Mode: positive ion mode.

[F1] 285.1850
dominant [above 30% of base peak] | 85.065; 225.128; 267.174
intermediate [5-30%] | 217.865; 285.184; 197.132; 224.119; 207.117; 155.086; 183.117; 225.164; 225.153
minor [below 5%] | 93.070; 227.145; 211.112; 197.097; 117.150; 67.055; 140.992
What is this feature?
Ion formula C19H25O2+; adduct and structure open. RT 552 s.
Annotated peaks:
- 285.184 C19H25O2+ (precursor)
- 267.174 C19H23O+ (H2O lost)
- 225.164 C17H21+ (C2H4O2 lost)
- 225.128 C16H17O+ (C3H8O lost)
- 211.112 C15H15O+ (C4H10O lost)
- 207.117 C16H15+ (C3H10O2 lost)
- 197.097 C14H13O+ (C5H12O lost)
- 183.117 C14H15+ (C5H10O2 lost)
- 155.086 C12H11+ (C7H14O2 lost)
- 93.070 C7H9+ (C12H16O2 lost)
- 85.065 C5H9O+

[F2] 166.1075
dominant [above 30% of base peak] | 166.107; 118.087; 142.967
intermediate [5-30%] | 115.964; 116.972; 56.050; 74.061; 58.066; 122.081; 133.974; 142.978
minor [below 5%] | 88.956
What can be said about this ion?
Ion formula C6H16NO4+; adduct and structure open. RT 561 s.
Annotated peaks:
- 166.107 C6H16NO4+ (precursor)
- 122.081 C4H12NO3+ (C2H4O lost)
- 118.087 C5H12NO2+ (CH4O2 lost)
- 74.061 C3H8NO+ (C3H8O3 lost)
- 58.066 C3H8N+ (C3H8O4 lost)
- 56.050 C3H6N+ (C3H10O4 lost)
Chance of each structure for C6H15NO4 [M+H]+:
- 2-hydroxy-N,N-bis(2-hydroxyethyl)ethanamine oxide, [O-][N+](CCO)(CCO)CCO, p=0.48
- not listed, p=0.52

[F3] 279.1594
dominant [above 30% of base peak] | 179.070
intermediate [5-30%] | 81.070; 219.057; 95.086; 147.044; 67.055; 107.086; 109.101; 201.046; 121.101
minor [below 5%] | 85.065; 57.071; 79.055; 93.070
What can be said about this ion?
Ion formula C16H23O4+; adduct and structure open. RT 560 s.
Annotated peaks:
- 179.070 C10H11O3+ (C6H12O lost)
- 147.044 C9H7O2+ (C7H16O2 lost)
- 121.101 C9H13+ (C7H10O4 lost)
- 109.101 C8H13+ (C8H10O4 lost)
- 107.086 C8H11+ (C8H12O4 lost)
- 95.086 C7H11+ (C9H12O4 lost)
- 81.070 C6H9+ (C10H14O4 lost)
- 67.055 C5H7+

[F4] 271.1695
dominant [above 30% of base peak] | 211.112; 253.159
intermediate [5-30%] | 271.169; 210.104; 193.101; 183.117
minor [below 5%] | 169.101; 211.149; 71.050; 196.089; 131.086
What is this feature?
Ion formula C18H23O2+; adduct and structure open. RT 559 s.
Annotated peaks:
- 271.169 C18H23O2+ (precursor)
- 253.159 C18H21O+ (H2O lost)
- 211.149 C16H19+ (C2H4O2 lost)
- 211.112 C15H15O+ (C3H8O lost)
- 210.104 C15H14O+•
- 193.101 C15H13+ (C3H10O2 lost)
- 183.117 C14H15+ (C4H8O2 lost)
- 169.101 C13H13+ (C5H10O2 lost)
- 71.050 C4H7O+

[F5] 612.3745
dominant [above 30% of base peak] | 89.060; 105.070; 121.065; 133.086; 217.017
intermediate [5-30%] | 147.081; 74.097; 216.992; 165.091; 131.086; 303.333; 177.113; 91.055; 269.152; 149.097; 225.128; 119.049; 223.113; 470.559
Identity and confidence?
Ion formula C32H54NO10+; adduct and structure open. RT 556 s.
Annotated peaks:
- 225.128 C16H17O+
- 223.113 C16H15O+
- 177.113 C8H17O4+
- 165.091 C10H13O2+
- 149.097 C10H13O+
- 147.081 C10H11O+
- 133.086 C6H13O3+
- 131.086 C10H11+
- 121.065 C8H9O+
- 119.049 C8H7O+
- 105.070 C8H9+
- 91.055 C7H7+
- 89.060 C4H9O2+

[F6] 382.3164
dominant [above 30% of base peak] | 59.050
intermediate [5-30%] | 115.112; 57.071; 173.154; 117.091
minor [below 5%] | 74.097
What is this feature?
C19H44NO6+; most likely C19H40O6 as [M+NH4]+. No structure assigned. Class: Organooxygen compounds. RT 544 s.
Annotated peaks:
- 173.154 C10H21O2+
- 117.091 C6H13O2+
- 115.112 C7H15O+
- 59.050 C3H7O+
- 57.071 C4H9+
Chance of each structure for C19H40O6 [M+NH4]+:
- 5,8,11,14-tetramethyl-4,7,10,13,16-pentaoxaicosan-2-ol, CCCCOCC(C)OCC(C)OCC(C)OCC(C)OCC(C)O, p=0.21
- CCCCOC(C)COC(C)COC(C)COC(C)COC(C)CO, p=0.10
- CC(C)COC(C)COC(C)COC(C)COC(C)COC(C)CO, p=0.06
- not listed, p=0.63

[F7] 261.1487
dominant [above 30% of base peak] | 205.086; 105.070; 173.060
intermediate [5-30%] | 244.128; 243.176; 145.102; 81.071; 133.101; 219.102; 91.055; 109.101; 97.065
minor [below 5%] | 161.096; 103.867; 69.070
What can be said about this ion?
Ion formula C16H21O3+; adduct and structure open. RT 567 s.
Annotated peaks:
- 219.102 C13H15O3+ (C3H6 lost)
- 205.086 C12H13O3+ (C4H8 lost)
- 173.060 C11H9O2+ (C5H12O lost)
- 161.096 C11H13O+ (C5H8O2 lost)
- 145.102 C11H13+ (C5H8O3 lost)
- 133.101 C10H13+ (C6H8O3 lost)
- 109.101 C8H13+ (C8H8O3 lost)
- 105.070 C8H9+ (C8H12O3 lost)
- 97.065 C6H9O+ (C10H12O2 lost)
- 91.055 C7H7+ (C9H14O3 lost)
- 81.071 C6H9+ (C10H12O3 lost)

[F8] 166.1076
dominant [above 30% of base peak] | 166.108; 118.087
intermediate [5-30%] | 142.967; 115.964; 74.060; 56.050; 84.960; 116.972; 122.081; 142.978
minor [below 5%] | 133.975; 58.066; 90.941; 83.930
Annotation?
Ion formula C6H16NO4+; adduct and structure open. RT 539 s.
Annotated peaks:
- 166.108 C6H16NO4+ (precursor)
- 122.081 C4H12NO3+ (C2H4O lost)
- 118.087 C5H12NO2+ (CH4O2 lost)
- 74.060 C3H8NO+ (C3H8O3 lost)
- 58.066 C3H8N+ (C3H8O4 lost)
- 56.050 C3H6N+ (C3H10O4 lost)
Chance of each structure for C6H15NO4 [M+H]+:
- 2-hydroxy-N,N-bis(2-hydroxyethyl)ethanamine oxide, [O-][N+](CCO)(CCO)CCO, p=0.48
- not listed, p=0.52

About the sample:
Mass spectrometer: Q Exactive HF
Run type: blank
Study: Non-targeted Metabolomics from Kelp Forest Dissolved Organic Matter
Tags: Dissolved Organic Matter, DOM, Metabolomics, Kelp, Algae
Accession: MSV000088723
